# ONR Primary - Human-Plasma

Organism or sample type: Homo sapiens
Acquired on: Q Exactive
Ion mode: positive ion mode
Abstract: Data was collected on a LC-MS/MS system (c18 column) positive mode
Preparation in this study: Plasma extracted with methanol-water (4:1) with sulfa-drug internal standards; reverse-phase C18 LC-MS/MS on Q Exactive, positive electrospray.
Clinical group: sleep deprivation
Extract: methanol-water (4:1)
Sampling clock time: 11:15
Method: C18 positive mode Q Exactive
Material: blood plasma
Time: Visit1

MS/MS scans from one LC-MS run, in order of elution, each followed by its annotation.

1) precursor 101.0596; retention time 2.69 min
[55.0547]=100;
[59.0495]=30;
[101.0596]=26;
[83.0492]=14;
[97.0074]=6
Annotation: Composition C5H9O2+; not identified further. Confidence 1.00.
Peaks:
m/z 55.0547 C4H7+ (loss of CH2O2)
m/z 59.0495 C3H7O+ (loss of C2H2O)
m/z 83.0492 C5H7O+ (loss of H2O)
m/z 101.0596 precursor

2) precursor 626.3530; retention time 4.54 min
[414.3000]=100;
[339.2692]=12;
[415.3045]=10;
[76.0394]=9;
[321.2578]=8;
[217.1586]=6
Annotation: C32H52NO11+; most likely C32H51NO11 as [M+H]+. No structure assigned. Likely class: Steroids and steroid derivatives. Confidence 0.94.
Peaks:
m/z 76.0394 C2H6NO2+
m/z 217.1586 C15H21O+
m/z 321.2578 C24H33+
m/z 414.3000 C26H40NO3+
Candidates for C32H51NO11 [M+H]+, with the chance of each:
Glycochenodeoxycholic acid 3-glucuronide, CC(CCC(=O)NCC(=O)O)C1CCC2C3C(O)CC4CC(OC5OC(C(=O)O)C(O)C(O)C5O)CCC4(C)C3CCC12C: 0.24
CC(CCC(=O)NCC(=O)O)C1CCC2C3CCC4CC(OC5OC(C(=O)O)C(O)C(O)C5O)CCC4(C)C3CC(O)C12C (in silico): 0.11
not listed: 0.65

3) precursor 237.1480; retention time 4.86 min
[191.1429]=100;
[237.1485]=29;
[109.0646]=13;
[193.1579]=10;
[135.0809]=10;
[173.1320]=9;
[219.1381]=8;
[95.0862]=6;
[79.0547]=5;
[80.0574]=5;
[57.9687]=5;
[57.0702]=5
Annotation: C14H21O3+; most likely C14H20O3 as [M+H]+. No structure assigned. Confidence 0.92.
Peaks:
m/z 57.0702 C4H9+
m/z 79.0547 C6H7+
m/z 95.0862 C7H11+
m/z 109.0646 C7H9O+
m/z 135.0809 C9H11O+
m/z 173.1320 C13H17+ (loss of CH2O2 + H2O)
m/z 191.1429 C13H19O+ (loss of CH2O2)
m/z 193.1579 C13H21O+ (loss of CO2)
m/z 219.1381 C14H19O2+ (loss of H2O)
m/z 237.1485 precursor

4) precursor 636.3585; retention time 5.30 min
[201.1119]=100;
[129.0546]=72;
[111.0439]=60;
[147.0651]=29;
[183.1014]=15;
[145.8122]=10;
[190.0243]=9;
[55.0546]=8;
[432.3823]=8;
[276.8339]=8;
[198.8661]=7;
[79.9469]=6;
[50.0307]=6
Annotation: C30H54NO13+; most likely C30H50O13 as [M+NH4]+. No structure assigned. Confidence 0.90.
Peaks:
m/z 55.0546 C4H7+
m/z 111.0439 C6H7O2+
m/z 129.0546 C6H9O3+
m/z 147.0651 C6H11O4+
m/z 183.1014 C10H15O3+
m/z 201.1119 C10H17O4+
Candidates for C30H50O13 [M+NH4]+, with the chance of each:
O=C(O)CCCCC(=O)OCCCCOC(=O)CCCCC(=O)OCCCCOC(=O)CCCCC(=O)OCCCCO (in silico): 0.19
not listed: 0.81

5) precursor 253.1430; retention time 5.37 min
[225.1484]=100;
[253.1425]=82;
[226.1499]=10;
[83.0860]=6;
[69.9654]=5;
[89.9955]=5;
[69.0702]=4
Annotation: Composition C14H21O4+; not identified further. Confidence 0.96.
Peaks:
m/z 69.0702 C5H9+
m/z 83.0860 C6H11+
m/z 225.1484 C13H21O3+ (loss of CO)
m/z 253.1425 precursor
